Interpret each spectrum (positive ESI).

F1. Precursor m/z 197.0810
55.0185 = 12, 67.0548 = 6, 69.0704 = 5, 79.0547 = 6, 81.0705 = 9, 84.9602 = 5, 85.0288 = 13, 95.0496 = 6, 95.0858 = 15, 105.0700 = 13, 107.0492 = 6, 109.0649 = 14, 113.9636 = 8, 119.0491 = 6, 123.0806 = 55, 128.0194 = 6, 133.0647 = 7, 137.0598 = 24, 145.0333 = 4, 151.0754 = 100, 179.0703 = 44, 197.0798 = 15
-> Level 3: related to the [M+H]+ ion of Terrein, CCCC1CC(=O)C(=O)C1=O, with +C2H2O (+42.0106 Da). So [M+H]+ of C10H12O4. Treat the relationship as a lead only. Retention 376 s.
Fragment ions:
  55.0185 C3H3O+ (loss of C7H10O3)
  67.0548 C5H7+ (loss of C5H6O4)
  79.0547 C6H7+ (loss of C4H6O4)
  81.0705 C6H9+ (loss of C4H4O4)
  85.0288 C4H5O2+ (loss of C6H8O2)
  95.0496 C6H7O+ (loss of C4H6O3)
  107.0492 C7H7O+ (loss of C3H6O3)
  109.0649 C7H9O+ (loss of C3H4O3)
  119.0491 C8H7O+ (loss of C2H6O3)
  123.0806 C8H11O+ (loss of C2H2O3)
  133.0647 C9H9O+ (loss of CH2O2 + H2O)
  137.0598 C8H9O2+ (loss of C2H4O2)
  151.0754 C9H11O2+ (loss of CH2O2)
  179.0703 C10H11O3+ (loss of H2O)
  197.0798 precursor

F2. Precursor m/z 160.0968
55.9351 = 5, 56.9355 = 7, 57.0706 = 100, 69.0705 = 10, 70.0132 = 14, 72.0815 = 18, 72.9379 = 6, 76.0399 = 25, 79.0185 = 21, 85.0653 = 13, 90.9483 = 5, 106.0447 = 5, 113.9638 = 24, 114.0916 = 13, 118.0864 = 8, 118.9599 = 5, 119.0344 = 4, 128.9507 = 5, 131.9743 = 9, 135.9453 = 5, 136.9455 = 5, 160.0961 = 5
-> C7H14NO3+; most likely C7H13NO3 as [M+H]+. No structure assigned. Likely class: Carboxylic acids and derivatives. (p = 0.93). Retention 407 s.
Fragment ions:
  57.0706 C4H9+ (loss of C3H5NO3)
  69.0705 C5H9+ (loss of C2H5NO3)
  72.0815 C4H10N+ (loss of C3H4O3)
  76.0399 C2H6NO2+ (loss of C5H8O)
  79.0185 C5H3O+ (loss of C2H11NO2)
  85.0653 C5H9O+ (loss of C2H5NO2)
  114.0916 C6H12NO+ (loss of CH2O2)
  118.0864 C5H12NO2+ (loss of C2H2O)
  160.0961 precursor
Chance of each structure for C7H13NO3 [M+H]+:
  29% Gly-C5:0, CCCCC(=O)NCC(=O)O
  15% Isovalerylglycine, CC(C)CC(=O)NCC(=O)O
  5% 2-methylbutyrylglycine, CCC(C)C(=O)NCC(=O)O
  51% none of these

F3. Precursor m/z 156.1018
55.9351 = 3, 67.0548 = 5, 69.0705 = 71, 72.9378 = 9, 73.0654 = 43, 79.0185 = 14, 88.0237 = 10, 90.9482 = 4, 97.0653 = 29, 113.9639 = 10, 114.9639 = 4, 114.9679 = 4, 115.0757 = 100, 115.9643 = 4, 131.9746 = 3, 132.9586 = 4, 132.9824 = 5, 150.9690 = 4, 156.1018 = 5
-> The ion is C8H14NO2+. (p = 0.96). Retention 406 s.
Fragment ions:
  67.0548 C5H7+ (loss of C3H7NO2)
  69.0705 C5H9+ (loss of C3H5NO2)
  73.0654 C4H9O+ (loss of C4H5NO)
  79.0185 C5H3O+ (loss of C3H11NO)
  97.0653 C6H9O+ (loss of C2H5NO)
  115.0757 C6H11O2+ (loss of C2H3N)
  156.1018 precursor

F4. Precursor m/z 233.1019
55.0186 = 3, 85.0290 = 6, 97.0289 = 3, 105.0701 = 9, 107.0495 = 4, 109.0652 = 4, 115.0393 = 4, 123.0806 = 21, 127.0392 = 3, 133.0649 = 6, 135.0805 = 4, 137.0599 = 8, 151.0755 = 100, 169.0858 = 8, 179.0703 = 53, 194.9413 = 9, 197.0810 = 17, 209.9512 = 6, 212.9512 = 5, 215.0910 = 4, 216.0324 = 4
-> C10H17O6+; most likely C10H16O6 as [M+H]+. No structure assigned. (p = 0.94). Retention 382 s.
Fragment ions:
  85.0290 C4H5O2+ (loss of C6H12O4)
  105.0701 C8H9+ (loss of C2H8O6)
  109.0652 C7H9O+ (loss of C3H8O5)
  123.0806 C8H11O+ (loss of C2H6O5)
  133.0649 C9H9O+ (loss of CH8O5)
  137.0599 C8H9O2+ (loss of C2H8O4)
  151.0755 C9H11O2+ (loss of CH6O4)
  169.0858 C9H13O3+ (loss of CH2O2 + H2O)
  179.0703 C10H11O3+ (loss of 3 H2O)
  197.0810 C10H13O4+ (loss of 2 H2O)
  215.0910 C10H15O5+ (loss of H2O)

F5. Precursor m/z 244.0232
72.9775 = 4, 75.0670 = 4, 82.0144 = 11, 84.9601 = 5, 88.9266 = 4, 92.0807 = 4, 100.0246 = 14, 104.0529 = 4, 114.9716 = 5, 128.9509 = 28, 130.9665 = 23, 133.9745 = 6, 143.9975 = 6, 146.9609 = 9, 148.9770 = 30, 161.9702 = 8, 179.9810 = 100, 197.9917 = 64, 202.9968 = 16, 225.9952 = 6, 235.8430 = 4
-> No annotation. Retention 377 s.

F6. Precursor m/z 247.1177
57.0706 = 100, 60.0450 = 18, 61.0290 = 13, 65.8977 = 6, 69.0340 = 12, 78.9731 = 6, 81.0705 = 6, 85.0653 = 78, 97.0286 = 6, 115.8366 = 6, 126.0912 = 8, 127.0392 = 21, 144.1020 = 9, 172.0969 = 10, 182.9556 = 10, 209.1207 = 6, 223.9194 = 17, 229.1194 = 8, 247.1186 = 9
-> The ion is C11H19O6+. (p = 0.98). Retention 394 s.
Fragment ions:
  57.0706 C4H9+ (loss of C7H10O6)
  61.0290 C2H5O2+ (loss of C9H14O4)
  69.0340 C4H5O+ (loss of C7H14O5)
  81.0705 C6H9+ (loss of C5H10O6)
  85.0653 C5H9O+ (loss of C6H10O5)
  97.0286 C5H5O2+ (loss of C6H14O4)
  127.0392 C6H7O3+ (loss of C5H12O3)
  247.1186 precursor

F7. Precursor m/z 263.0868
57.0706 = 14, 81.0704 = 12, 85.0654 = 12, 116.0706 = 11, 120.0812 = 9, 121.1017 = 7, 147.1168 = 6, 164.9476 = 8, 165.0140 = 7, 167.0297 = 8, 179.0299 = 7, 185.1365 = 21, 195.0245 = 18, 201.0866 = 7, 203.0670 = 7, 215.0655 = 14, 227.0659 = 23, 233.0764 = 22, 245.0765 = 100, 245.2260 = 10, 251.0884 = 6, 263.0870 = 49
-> Ion C9H15N2O7+; neutral C9H14N2O7, RDBE 4; structure open. Retention 388 s.
Fragment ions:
  57.0706 C4H9+
  81.0704 C6H9+ (loss of C3H6N2O7)
  85.0654 C5H9O+ (loss of C4H6N2O6)
  116.0706 C5H10NO2+ (loss of C4H5NO5)
  120.0812 C8H10N+ (loss of CH5NO7)
  165.0140 C3H5N2O6+ (loss of C6H10O)
  167.0297 C3H7N2O6+ (loss of C6H8O)
  179.0299 C4H7N2O6+ (loss of C5H8O)
  195.0245 C4H7N2O7+ (loss of C5H8)
  201.0866 C8H13N2O4+ (loss of CH2O3)
  203.0670 C7H11N2O5+ (loss of C2H4O2)
  227.0659 C9H11N2O5+ (loss of 2 H2O)
  245.0765 C9H13N2O6+ (loss of H2O)
  263.0870 precursor

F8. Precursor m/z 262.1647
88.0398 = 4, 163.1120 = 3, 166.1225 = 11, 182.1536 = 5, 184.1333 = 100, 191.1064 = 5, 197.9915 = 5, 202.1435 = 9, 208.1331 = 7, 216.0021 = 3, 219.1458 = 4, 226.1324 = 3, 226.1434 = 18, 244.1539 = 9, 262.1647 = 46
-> C12H24NO5+; most likely C12H23NO5 as [M+H]+. No structure assigned. (p = 0.94). Retention 385 s.
Fragment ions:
  88.0398 C3H6NO2+ (loss of C9H18O3)
  166.1225 C10H16NO+ (loss of C2H8O4)
  182.1536 C11H20NO+ (loss of CH4O4)
  184.1333 C10H18NO2+ (loss of C2H6O3)
  191.1064 C12H15O2+ (loss of H9NO3)
  202.1435 C10H20NO3+ (loss of C2H4O2)
  208.1331 C12H18NO2+ (loss of 3 H2O)
  226.1434 C12H20NO3+ (loss of 2 H2O)
  262.1647 precursor

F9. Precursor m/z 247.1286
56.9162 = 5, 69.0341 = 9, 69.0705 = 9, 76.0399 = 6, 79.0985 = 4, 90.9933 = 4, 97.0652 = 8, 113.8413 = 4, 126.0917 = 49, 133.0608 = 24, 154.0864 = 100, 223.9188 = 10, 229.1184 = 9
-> C10H19N2O5+; most likely C10H18N2O5 as [M+H]+. No structure assigned. Likely class: Carboxylic acids and derivatives. (p = 0.99). Retention 379 s.
Fragment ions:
  69.0341 C4H5O+ (loss of C6H14N2O4)
  69.0705 C5H9+ (loss of C5H10N2O5)
  76.0399 C2H6NO2+ (loss of C8H13NO3)
  97.0652 C6H9O+ (loss of C4H10N2O4)
  126.0917 C7H12NO+ (loss of C3H7NO4)
  133.0608 C4H9N2O3+ (loss of C6H10O2)
  154.0864 C8H12NO2+ (loss of C2H7NO3)
  229.1184 C10H17N2O4+ (loss of H2O)
Chance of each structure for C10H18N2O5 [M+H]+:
  8% CCCC(O)CC(=O)NCC(=O)NCC(=O)O (in silico)
  4% CCC(O)CCC(=O)NCC(=O)NCC(=O)O (in silico)
  88% none of these

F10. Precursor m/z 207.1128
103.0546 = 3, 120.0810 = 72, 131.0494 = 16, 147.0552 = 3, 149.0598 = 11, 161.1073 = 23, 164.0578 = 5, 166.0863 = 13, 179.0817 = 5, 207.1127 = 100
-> C11H15N2O2+; most likely C11H14N2O2 as [M+H]+. No structure assigned. Likely class: Carboxylic acids and derivatives. (p = 0.98). Retention 382 s.
Fragment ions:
  103.0546 C8H7+ (loss of C3H8N2O2)
  120.0810 C8H10N+ (loss of C3H5NO2)
  131.0494 C9H7O+ (loss of C2H8N2O)
  149.0598 C9H9O2+ (loss of C2H6N2)
  161.1073 C10H13N2+ (loss of CH2O2)
  166.0863 C9H12NO2+ (loss of C2H3N)
  179.0817 C9H11N2O2+ (loss of C2H4)
  207.1127 precursor
Chance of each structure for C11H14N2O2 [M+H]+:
  20% CC(=N)NC(Cc1ccccc1)C(=O)O (in silico)
  80% none of these

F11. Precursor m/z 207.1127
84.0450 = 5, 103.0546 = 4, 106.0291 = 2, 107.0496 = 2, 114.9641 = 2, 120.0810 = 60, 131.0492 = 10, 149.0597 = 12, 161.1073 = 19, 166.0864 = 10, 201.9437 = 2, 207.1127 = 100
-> C11H15N2O2+; most likely C11H14N2O2 as [M+H]+. No structure assigned. Likely class: Carboxylic acids and derivatives. (p = 0.99). Retention 360 s.
Fragment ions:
  84.0450 C4H6NO+ (loss of C7H9NO)
  103.0546 C8H7+ (loss of C3H8N2O2)
  107.0496 C7H7O+ (loss of C4H8N2O)
  120.0810 C8H10N+ (loss of C3H5NO2)
  131.0492 C9H7O+ (loss of C2H8N2O)
  149.0597 C9H9O2+ (loss of C2H6N2)
  161.1073 C10H13N2+ (loss of CH2O2)
  166.0864 C9H12NO2+ (loss of C2H3N)
  207.1127 precursor
Chance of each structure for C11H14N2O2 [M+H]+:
  20% CC(=N)NC(Cc1ccccc1)C(=O)O (in silico)
  80% none of these

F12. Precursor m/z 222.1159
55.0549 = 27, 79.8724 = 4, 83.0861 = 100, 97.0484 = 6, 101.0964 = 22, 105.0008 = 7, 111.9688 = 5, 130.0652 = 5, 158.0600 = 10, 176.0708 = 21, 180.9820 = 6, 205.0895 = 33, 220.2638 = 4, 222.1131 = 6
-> The ion is C9H20NO3S+. (p = 0.95). Retention 392 s.
Fragment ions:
  55.0549 C4H7+ (loss of C5H13NO3S)
  83.0861 C6H11+ (loss of C3H9NO3S)
  101.0964 C6H13O+ (loss of C3H7NO2S)
  105.0008 C3H5O2S+ (loss of C6H15NO)
  205.0895 C9H17O3S+ (loss of NH3)

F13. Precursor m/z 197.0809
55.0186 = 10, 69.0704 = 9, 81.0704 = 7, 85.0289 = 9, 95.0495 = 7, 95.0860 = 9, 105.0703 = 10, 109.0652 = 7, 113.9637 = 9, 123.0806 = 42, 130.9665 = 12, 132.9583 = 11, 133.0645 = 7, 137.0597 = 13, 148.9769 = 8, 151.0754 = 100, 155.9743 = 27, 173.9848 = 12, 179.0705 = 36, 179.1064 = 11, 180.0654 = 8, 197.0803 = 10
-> The ion is C10H13O4+. (p = 1.00). Retention 407 s.
Fragment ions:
  55.0186 C3H3O+ (loss of C7H10O3)
  69.0704 C5H9+ (loss of C5H4O4)
  81.0704 C6H9+ (loss of C4H4O4)
  85.0289 C4H5O2+ (loss of C6H8O2)
  95.0495 C6H7O+ (loss of C4H6O3)
  95.0860 C7H11+ (loss of C3H2O4)
  105.0703 C8H9+ (loss of C2H4O4)
  109.0652 C7H9O+ (loss of C3H4O3)
  123.0806 C8H11O+ (loss of C2H2O3)
  133.0645 C9H9O+ (loss of CH2O2 + H2O)
  137.0597 C8H9O2+ (loss of C2H4O2)
  151.0754 C9H11O2+ (loss of CH2O2)
  179.0705 C10H11O3+ (loss of H2O)
  197.0803 precursor

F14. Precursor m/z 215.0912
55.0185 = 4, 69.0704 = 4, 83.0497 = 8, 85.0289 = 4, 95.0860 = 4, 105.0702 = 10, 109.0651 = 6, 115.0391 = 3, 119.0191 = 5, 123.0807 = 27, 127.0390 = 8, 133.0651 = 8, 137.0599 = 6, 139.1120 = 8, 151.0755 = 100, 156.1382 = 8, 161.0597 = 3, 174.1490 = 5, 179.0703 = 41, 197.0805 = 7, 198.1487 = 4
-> C10H15O5+; most likely C10H14O5 as [M+H]+. No structure assigned. (p = 0.85). Retention 409 s.
Fragment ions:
  69.0704 C5H9+ (loss of C5H6O5)
  83.0497 C5H7O+ (loss of C5H8O4)
  85.0289 C4H5O2+ (loss of C6H10O3)
  95.0860 C7H11+ (loss of C3H4O5)
  105.0702 C8H9+ (loss of C2H6O5)
  109.0651 C7H9O+ (loss of C3H6O4)
  123.0807 C8H11O+ (loss of C2H4O4)
  127.0390 C6H7O3+ (loss of C4H8O2)
  133.0651 C9H9O+ (loss of CH6O4)
  137.0599 C8H9O2+ (loss of C2H6O3)
  151.0755 C9H11O2+ (loss of CH2O2 + H2O)
  179.0703 C10H11O3+ (loss of 2 H2O)
  197.0805 C10H13O4+ (loss of H2O)

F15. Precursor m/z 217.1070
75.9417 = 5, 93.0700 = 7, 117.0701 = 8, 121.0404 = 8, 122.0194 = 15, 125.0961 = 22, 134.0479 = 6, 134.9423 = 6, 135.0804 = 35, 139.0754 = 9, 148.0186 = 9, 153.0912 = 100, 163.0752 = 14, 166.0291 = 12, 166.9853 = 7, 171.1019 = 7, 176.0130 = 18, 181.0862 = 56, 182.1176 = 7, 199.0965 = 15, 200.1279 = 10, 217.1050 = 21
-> C10H17O5+; most likely C10H16O5 as [M+H]+. No structure assigned. (p = 0.89). Retention 392 s.
Fragment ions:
  93.0700 C7H9+ (loss of C3H8O5)
  117.0701 C9H9+ (loss of CH8O5)
  125.0961 C8H13O+ (loss of C2H4O4)
  135.0804 C9H11O+ (loss of CH6O4)
  139.0754 C8H11O2+ (loss of C2H6O3)
  153.0912 C9H13O2+ (loss of CH2O2 + H2O)
  163.0752 C10H11O2+ (loss of 3 H2O)
  171.1019 C9H15O3+ (loss of CH2O2)
  181.0862 C10H13O3+ (loss of 2 H2O)
  199.0965 C10H15O4+ (loss of H2O)
  217.1050 precursor

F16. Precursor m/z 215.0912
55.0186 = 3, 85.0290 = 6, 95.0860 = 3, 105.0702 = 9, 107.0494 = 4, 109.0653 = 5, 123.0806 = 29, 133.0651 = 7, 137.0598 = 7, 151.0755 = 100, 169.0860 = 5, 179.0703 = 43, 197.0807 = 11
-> C10H15O5+; most likely C10H14O5 as [M+H]+. No structure assigned. (p = 0.87). Retention 381 s.
Fragment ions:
  85.0290 C4H5O2+ (loss of C6H10O3)
  105.0702 C8H9+ (loss of C2H6O5)
  107.0494 C7H7O+ (loss of C3H8O4)
  109.0653 C7H9O+ (loss of C3H6O4)
  123.0806 C8H11O+ (loss of C2H4O4)
  133.0651 C9H9O+ (loss of CH6O4)
  137.0598 C8H9O2+ (loss of C2H6O3)
  151.0755 C9H11O2+ (loss of CH2O2 + H2O)
  169.0860 C9H13O3+ (loss of CH2O2)
  179.0703 C10H11O3+ (loss of 2 H2O)
  197.0807 C10H13O4+ (loss of H2O)

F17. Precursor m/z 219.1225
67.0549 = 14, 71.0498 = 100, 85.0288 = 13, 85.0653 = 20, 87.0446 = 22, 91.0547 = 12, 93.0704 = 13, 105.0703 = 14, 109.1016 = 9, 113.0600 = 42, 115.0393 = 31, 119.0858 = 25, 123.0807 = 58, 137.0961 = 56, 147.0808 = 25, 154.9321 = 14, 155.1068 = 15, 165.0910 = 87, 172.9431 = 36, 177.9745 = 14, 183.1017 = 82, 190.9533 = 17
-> C10H19O5+; most likely C10H18O5 as [M+H]+. No structure assigned. (p = 0.94). Retention 388 s.
Fragment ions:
  67.0549 C5H7+ (loss of C5H12O5)
  71.0498 C4H7O+ (loss of C6H12O4)
  85.0288 C4H5O2+ (loss of C6H14O3)
  85.0653 C5H9O+ (loss of C5H10O4)
  87.0446 C4H7O2+ (loss of C6H12O3)
  91.0547 C7H7+ (loss of C3H12O5)
  93.0704 C7H9+ (loss of C3H10O5)
  105.0703 C8H9+ (loss of C2H10O5)
  109.1016 C8H13+ (loss of C2H6O5)
  113.0600 C6H9O2+ (loss of C4H10O3)
  115.0393 C5H7O3+ (loss of C5H12O2)
  119.0858 C9H11+ (loss of CH8O5)
  123.0807 C8H11O+ (loss of C2H8O4)
  137.0961 C9H13O+ (loss of CH6O4)
  147.0808 C10H11O+ (loss of H8O4)
  155.1068 C9H15O2+ (loss of CH2O2 + H2O)
  165.0910 C10H13O2+ (loss of 3 H2O)
  183.1017 C10H15O3+ (loss of 2 H2O)

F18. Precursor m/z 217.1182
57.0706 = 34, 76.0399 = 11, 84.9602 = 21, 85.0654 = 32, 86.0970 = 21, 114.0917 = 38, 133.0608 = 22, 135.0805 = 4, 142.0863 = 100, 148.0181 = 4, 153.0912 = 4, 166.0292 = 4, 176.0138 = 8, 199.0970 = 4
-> C9H17N2O4+; most likely C9H16N2O4 as [M+H]+. No structure assigned. Likely class: Carboxylic acids and derivatives. (p = 1.00). Retention 406 s.
Fragment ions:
  57.0706 C4H9+ (loss of C5H8N2O4)
  76.0399 C2H6NO2+ (loss of C7H11NO2)
  85.0654 C5H9O+ (loss of C4H8N2O3)
  86.0970 C5H12N+ (loss of C4H5NO4)
  114.0917 C6H12NO+ (loss of C3H5NO3)
  133.0608 C4H9N2O3+ (loss of C5H8O)
  142.0863 C7H12NO2+ (loss of C2H5NO2)

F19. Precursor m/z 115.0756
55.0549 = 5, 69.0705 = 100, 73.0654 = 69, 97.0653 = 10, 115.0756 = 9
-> The ion is C6H11O2+. Likely class: Lactones. (p = 1.00). Retention 410 s.
Fragment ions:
  55.0549 C4H7+ (loss of C2H4O2)
  69.0705 C5H9+ (loss of CH2O2)
  73.0654 C4H9O+ (loss of C2H2O)
  97.0653 C6H9O+ (loss of H2O)
  115.0756 precursor

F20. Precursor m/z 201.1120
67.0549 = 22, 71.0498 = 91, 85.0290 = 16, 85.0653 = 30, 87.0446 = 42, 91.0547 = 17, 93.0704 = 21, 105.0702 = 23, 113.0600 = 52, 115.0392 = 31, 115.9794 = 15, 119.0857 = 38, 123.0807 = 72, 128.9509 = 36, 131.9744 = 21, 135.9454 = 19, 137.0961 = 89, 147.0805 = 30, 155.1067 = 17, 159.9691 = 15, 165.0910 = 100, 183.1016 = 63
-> The ion is C10H17O4+. (p = 0.99). Retention 384 s.
Fragment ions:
  67.0549 C5H7+ (loss of C5H10O4)
  71.0498 C4H7O+ (loss of C6H10O3)
  85.0290 C4H5O2+ (loss of C6H12O2)
  85.0653 C5H9O+ (loss of C5H8O3)
  87.0446 C4H7O2+ (loss of C6H10O2)
  91.0547 C7H7+ (loss of C3H10O4)
  93.0704 C7H9+ (loss of C3H8O4)
  105.0702 C8H9+ (loss of C2H8O4)
  113.0600 C6H9O2+ (loss of C4H8O2)
  115.0392 C5H7O3+ (loss of C5H10O)
  119.0857 C9H11+ (loss of CH6O4)
  123.0807 C8H11O+ (loss of C2H6O3)
  137.0961 C9H13O+ (loss of CH2O2 + H2O)
  147.0805 C10H11O+ (loss of 3 H2O)
  155.1067 C9H15O2+ (loss of CH2O2)
  165.0910 C10H13O2+ (loss of 2 H2O)
  183.1016 C10H15O3+ (loss of H2O)

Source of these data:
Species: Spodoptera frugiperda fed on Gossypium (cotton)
MS platform: Q Exactive
Preparation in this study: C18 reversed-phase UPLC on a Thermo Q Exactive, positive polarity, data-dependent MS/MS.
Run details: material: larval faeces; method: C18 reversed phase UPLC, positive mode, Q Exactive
Project: Massive Cotton pos gutcontent faeces
